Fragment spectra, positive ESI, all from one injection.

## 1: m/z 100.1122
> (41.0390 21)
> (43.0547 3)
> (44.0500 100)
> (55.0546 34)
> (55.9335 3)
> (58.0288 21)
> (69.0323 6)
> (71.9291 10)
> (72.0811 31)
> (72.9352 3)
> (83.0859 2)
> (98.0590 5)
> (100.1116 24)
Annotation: Peaks explained: 55.0546 C4H7+, 44.0500 C2H6N+. C6H14N+; most likely C6H13N as [M+H]+. No structure assigned.
Candidates for C6H13N [M+H]+, with the chance of each: CC1CCCCN1 0.13; Cyclohexylamine, NC1CCCCC1 0.06; 2,5-dimethylpyrrolidine, CC1CCC(C)N1 0.03; not listed 0.78

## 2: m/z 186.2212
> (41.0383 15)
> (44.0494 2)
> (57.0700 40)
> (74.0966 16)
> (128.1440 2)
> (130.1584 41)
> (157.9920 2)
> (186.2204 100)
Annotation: Losses: C4H8 (butene) to 130.1584. Putatively Tributylamine (C12H27N, [M+H]+): CCCCN(CCCC)CCCC Isomers are not excluded. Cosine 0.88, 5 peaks.

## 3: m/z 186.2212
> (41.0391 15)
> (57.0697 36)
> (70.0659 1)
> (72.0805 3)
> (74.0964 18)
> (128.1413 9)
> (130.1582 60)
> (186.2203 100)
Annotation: Assigned ions: 130.1582 C8H20N+, 74.0964 C4H12N+, 72.0805 C4H10N+, 57.0697 C4H9+. Neutral formula C12H27N ([M+H]+); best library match Tributylamine, SMILES CCCCN(CCCC)CCCC. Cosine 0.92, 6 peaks.

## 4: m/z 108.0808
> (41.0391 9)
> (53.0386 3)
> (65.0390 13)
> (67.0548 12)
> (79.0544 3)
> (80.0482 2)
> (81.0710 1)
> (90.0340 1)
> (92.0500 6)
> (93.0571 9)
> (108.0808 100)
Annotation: Level 2: 2,6-Dimethylpyridine | C7H9N | [M+H]+ | c1(C)cccc(C)n1 Alternative with the same formula: 3,5-Dimethylpyridine (Cc1cncc(C)c1). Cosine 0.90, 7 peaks.

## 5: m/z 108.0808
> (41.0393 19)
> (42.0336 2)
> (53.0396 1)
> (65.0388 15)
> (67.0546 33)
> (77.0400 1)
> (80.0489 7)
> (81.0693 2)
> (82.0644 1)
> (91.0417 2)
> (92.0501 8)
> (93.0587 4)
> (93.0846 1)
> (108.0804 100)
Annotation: Peaks explained: 67.0546 C5H7+, 65.0388 C5H5+, 41.0393 C3H5+. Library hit: 2,6-Dimethylpyridine; C7H9N; [M+H]+; Cc1cccc(C)n1. Stereochemistry is not determined. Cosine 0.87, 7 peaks.

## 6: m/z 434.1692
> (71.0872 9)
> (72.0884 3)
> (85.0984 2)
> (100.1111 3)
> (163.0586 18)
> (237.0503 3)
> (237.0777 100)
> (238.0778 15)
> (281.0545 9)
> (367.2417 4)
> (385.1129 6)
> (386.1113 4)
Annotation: Not annotated.

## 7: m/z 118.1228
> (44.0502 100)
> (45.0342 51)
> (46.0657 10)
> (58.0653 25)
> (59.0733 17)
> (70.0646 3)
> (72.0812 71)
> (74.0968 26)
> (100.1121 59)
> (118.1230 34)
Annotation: Assigned ions: 100.1121 C6H14N+, 72.0812 C4H10N+, 44.0502 C2H6N+. N,N-Diethylethanolamine, C6H15NO, [M+H]+, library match (level 2). SMILES C(O)CN(CC)CC. Compound class: Organic nitrogen compounds > Organonitrogen compounds. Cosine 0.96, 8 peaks.

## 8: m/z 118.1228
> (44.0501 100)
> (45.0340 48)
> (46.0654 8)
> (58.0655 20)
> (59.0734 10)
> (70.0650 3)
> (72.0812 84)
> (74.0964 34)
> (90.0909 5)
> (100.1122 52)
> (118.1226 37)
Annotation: Neutral losses: H2O (water) to 100.1122. N,N-Diethylethanolamine, C6H15NO, [M+H]+, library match (level 2). SMILES CCN(CC)CCO. Compound class: Organonitrogen compounds. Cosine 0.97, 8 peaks.

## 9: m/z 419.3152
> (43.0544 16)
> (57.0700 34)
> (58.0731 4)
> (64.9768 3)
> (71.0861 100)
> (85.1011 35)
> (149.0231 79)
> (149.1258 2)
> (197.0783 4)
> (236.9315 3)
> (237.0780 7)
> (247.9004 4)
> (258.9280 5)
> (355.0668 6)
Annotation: Assigned ions: 149.0231 C8H5O3+, 85.1011 C6H13+, 71.0861 C5H11+, 57.0700 C4H9+. C26H42O4, seen as [M+H]+. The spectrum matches Bis(3,5,5-trimethylhexyl) phthalate, CC(CCOC(=O)c1ccccc1C(=O)OCCC(C)CC(C)(C)C)CC(C)(C)C (MSI level 2). Stereochemistry is not determined. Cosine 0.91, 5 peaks.

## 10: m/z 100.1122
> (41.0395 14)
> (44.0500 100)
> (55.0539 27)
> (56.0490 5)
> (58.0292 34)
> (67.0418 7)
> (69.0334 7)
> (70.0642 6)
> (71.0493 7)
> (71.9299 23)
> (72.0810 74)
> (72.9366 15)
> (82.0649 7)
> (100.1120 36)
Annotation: Peaks explained: 72.0810 C4H10N+, 44.0500 C2H6N+. C6H14N+; most likely C6H13N as [M+H]+. No structure assigned.
Candidates for C6H13N [M+H]+, with the chance of each: CC1CCCCN1 0.13; Cyclohexylamine, NC1CCCCC1 0.06; 2,5-dimethylpyrrolidine, CC1CCC(C)N1 0.03; not listed 0.78

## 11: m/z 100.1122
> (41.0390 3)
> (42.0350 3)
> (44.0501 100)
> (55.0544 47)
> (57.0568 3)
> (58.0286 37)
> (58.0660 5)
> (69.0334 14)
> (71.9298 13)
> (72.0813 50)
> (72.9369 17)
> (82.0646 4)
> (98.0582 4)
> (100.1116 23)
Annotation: Fragment formulas: 72.0813 C4H10N+, 55.0544 C4H7+, 44.0501 C2H6N+. C6H14N+; most likely C6H13N as [M+H]+. No structure assigned.
Candidates for C6H13N [M+H]+, with the chance of each: CC1CCCCN1 0.13; Cyclohexylamine, NC1CCCCC1 0.06; 2,5-dimethylpyrrolidine, CC1CCC(C)N1 0.03; not listed 0.78

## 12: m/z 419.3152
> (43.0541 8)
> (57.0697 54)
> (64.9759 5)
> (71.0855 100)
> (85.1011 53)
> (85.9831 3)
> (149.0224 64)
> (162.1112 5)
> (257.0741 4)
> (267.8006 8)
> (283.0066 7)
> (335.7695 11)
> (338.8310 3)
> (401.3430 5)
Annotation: Peaks explained: 149.0224 C8H5O3+, 85.1011 C6H13+, 71.0855 C5H11+, 57.0697 C4H9+. Level 2: Bis(3,5,5-trimethylhexyl) phthalate | C26H42O4 | [M+H]+ | CC(CCOC(=O)c1ccccc1C(=O)OCCC(C)CC(C)(C)C)CC(C)(C)C No standard was run, so an isomer is possible. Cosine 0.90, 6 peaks.

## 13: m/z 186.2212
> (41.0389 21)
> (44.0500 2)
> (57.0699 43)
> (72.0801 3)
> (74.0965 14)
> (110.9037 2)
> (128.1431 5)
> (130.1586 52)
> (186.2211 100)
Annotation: Losses: C4H8 (butene) to 130.1586. [M+H]+ of Tributylamine (C12H27N); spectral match. CCCCN(CCCC)CCCC Isomers are not excluded. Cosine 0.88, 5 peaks.

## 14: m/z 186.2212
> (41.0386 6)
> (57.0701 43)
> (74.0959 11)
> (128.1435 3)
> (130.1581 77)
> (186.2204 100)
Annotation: Assigned ions: 130.1581 C8H20N+, 74.0959 C4H12N+, 57.0701 C4H9+. Ion formula C12H28N+; adduct and structure open. Likely class: Organonitrogen compounds.

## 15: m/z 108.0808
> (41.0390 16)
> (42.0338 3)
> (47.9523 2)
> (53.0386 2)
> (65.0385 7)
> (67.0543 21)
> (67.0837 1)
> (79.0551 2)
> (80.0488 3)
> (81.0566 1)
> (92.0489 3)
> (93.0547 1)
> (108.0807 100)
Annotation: Main product ions: 92.0489 C6H6N+, 80.0488 C5H6N+, 67.0543 C5H7+, 65.0385 C5H5+, 42.0338 C2H4N+, 41.0390 C3H5+. [M+H]+ of C7H9N. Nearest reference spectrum 2,6-Dimethylpyridine, Cc1cccc(C)n1; the fit is partial, so an isomer is as likely. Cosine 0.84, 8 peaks.

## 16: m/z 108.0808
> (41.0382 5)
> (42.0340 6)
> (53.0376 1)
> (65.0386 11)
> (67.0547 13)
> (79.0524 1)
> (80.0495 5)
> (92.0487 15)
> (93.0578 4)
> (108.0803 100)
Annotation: Losses: C2H3N (acetonitrile) to 67.0547. Level 2: 2,6-Dimethylpyridine | C7H9N | [M+H]+ | Cc1cccc(C)n1 No standard was run, so an isomer is possible. Belongs to Organoheterocyclic compounds / Pyridines and derivatives. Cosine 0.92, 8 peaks.

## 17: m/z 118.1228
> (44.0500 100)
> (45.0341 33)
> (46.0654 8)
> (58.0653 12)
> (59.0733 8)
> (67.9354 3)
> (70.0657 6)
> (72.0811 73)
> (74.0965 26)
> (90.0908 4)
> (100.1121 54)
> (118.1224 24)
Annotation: Peaks explained: 100.1121 C6H14N+, 72.0811 C4H10N+, 45.0341 C2H5O+, 44.0500 C2H6N+. Level 2: N,N-Diethylethanolamine | C6H15NO | [M+H]+ | CCN(CC)CCO. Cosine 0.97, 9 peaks.

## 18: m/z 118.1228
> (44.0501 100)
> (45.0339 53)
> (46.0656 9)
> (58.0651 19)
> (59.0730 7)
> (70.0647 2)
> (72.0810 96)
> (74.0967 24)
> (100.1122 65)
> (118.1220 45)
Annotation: Assigned ions: 100.1122 C6H14N+, 72.0810 C4H10N+, 44.0501 C2H6N+. Putatively N,N-Diethylethanolamine (C6H15NO, [M+H]+): CCN(CC)CCO. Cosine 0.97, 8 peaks.

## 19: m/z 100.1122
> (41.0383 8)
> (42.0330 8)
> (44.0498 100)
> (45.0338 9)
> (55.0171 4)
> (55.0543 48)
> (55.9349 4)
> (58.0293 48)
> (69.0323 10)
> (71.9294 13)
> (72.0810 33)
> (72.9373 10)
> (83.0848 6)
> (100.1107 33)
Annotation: Fragment formulas: 55.0543 C4H7+, 44.0498 C2H6N+. C6H14N+; most likely C6H13N as [M+H]+. No structure assigned.
Candidates for C6H13N [M+H]+, with the chance of each: CC1CCCCN1 0.13; Cyclohexylamine, NC1CCCCC1 0.06; 2,5-dimethylpyrrolidine, CC1CCC(C)N1 0.03; not listed 0.78

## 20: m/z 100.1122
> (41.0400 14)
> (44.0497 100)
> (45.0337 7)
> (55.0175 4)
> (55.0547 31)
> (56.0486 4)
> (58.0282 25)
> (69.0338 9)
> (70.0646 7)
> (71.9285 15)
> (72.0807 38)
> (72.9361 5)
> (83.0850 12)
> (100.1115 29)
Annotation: Peaks explained: 72.0807 C4H10N+, 55.0547 C4H7+, 44.0497 C2H6N+. C6H14N+; most likely C6H13N as [M+H]+. No structure assigned.
Candidates for C6H13N [M+H]+, with the chance of each: CC1CCCCN1 0.13; Cyclohexylamine, NC1CCCCC1 0.06; 2,5-dimethylpyrrolidine, CC1CCC(C)N1 0.03; not listed 0.78

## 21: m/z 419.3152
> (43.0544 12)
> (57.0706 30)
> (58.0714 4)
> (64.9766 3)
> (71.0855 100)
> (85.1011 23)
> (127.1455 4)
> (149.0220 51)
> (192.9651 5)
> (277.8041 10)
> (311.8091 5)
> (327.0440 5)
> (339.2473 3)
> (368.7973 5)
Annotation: Assigned ions: 149.0220 C8H5O3+, 85.1011 C6H13+, 71.0855 C5H11+, 57.0706 C4H9+, 43.0544 C3H7+. C26H42O4, seen as [M+H]+. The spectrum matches Bis(3,5,5-trimethylhexyl) phthalate, O=C(OCCC(C)CC(C)(C)C)c1ccccc1C(=O)OCCC(C)CC(C)(C)C (MSI level 2). No standard was run, so an isomer is possible. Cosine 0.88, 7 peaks.

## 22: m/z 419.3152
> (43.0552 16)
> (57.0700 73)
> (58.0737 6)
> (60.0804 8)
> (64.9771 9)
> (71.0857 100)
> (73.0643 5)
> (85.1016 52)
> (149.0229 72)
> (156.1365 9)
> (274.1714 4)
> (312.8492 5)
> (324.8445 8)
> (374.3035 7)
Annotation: Assigned ions: 149.0229 C8H5O3+, 85.1016 C6H13+, 71.0857 C5H11+, 57.0700 C4H9+, 43.0552 C3H7+. Putatively Bis(3,5,5-trimethylhexyl) phthalate (C26H42O4, [M+H]+): CC(CCOC(=O)c1ccccc1C(=O)OCCC(C)CC(C)(C)C)CC(C)(C)C Alternative with the same formula: Maxacalcitol (C=C1C(=CC=C2CCCC3(C)C2CCC3C(C)OCCC(C)(C)O)CC(O)CC1O). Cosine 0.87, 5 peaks.

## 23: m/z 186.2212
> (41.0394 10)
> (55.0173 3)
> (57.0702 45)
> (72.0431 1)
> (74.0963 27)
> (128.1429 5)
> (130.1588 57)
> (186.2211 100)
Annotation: Peaks explained: 130.1588 C8H20N+, 128.1429 C8H18N+, 74.0963 C4H12N+, 57.0702 C4H9+, 41.0394 C3H5+. Ion formula C12H28N+; adduct and structure open. Likely class: Organonitrogen compounds.

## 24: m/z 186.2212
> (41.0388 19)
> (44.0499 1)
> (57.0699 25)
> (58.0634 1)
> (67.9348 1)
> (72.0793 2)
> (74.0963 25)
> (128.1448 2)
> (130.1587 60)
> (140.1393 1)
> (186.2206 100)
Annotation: Ion formula C12H28N+; adduct and structure open.

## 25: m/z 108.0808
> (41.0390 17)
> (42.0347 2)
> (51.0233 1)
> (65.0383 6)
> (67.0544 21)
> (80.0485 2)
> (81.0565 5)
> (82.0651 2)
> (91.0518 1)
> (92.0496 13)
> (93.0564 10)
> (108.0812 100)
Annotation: Losses: C2H4 (ethylene) to 80.0485, C2H3N (acetonitrile) to 67.0544. [M+H]+, C7H9N, Cc1cccc(C)n1, 2,6-Dimethylpyridine [level 2]. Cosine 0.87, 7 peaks.

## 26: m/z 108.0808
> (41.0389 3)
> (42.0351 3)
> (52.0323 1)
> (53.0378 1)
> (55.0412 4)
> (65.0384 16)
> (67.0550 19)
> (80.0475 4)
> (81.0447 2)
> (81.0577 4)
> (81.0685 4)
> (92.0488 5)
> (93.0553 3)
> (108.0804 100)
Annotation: Fragment formulas: 67.0550 C5H7+, 65.0384 C5H5+. Tentative: 2,6-Dimethylpyridine (C7H9N, [M+H]+), Cc1cccc(C)n1, or a close isomer. Alternative with the same formula: 3,5-Dimethylpyridine (Cc1cncc(C)c1). Compound class: Organoheterocyclic compounds > Pyridines and derivatives. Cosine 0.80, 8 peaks.

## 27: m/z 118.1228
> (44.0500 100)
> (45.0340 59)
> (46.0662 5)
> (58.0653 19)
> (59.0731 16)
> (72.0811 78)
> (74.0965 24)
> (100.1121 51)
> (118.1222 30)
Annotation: Assigned ions: 100.1121 C6H14N+, 74.0965 C4H12N+, 72.0811 C4H10N+, 58.0653 C3H8N+, 45.0340 C2H5O+, 44.0500 C2H6N+. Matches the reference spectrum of N,N-Diethylethanolamine. Formula C6H15NO, ion [M+H]+, structure C(CO)N(CC)CC. Isomers are not excluded. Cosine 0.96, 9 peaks.

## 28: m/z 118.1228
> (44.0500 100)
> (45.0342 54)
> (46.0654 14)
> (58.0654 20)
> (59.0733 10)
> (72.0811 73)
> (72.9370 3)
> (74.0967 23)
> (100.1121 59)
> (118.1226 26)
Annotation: Assigned ions: 72.0811 C4H10N+, 44.0500 C2H6N+. Neutral formula C6H15NO ([M+H]+); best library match N,N-Diethylethanolamine, SMILES CCN(CC)CCO. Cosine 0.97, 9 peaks.

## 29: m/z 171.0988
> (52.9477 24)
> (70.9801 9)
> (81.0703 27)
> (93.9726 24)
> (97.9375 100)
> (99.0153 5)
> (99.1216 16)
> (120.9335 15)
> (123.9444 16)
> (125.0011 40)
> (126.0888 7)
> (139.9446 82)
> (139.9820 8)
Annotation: Not annotated.

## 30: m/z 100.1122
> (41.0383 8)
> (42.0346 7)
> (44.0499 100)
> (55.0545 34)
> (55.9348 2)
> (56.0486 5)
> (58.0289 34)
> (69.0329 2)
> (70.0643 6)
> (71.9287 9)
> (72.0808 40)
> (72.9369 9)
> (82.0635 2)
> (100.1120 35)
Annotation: Main product ions: 72.0808 C4H10N+, 55.0545 C4H7+, 44.0499 C2H6N+, 41.0383 C3H5+. C6H14N+; most likely C6H13N as [M+H]+. No structure assigned.
Candidates for C6H13N [M+H]+, with the chance of each: CC1CCCCN1 0.13; Cyclohexylamine, NC1CCCCC1 0.06; 2,5-dimethylpyrrolidine, CC1CCC(C)N1 0.03; not listed 0.78

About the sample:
Organism: Homo sapiens
Instrument: 6545 Q-TOF LC/MS
Data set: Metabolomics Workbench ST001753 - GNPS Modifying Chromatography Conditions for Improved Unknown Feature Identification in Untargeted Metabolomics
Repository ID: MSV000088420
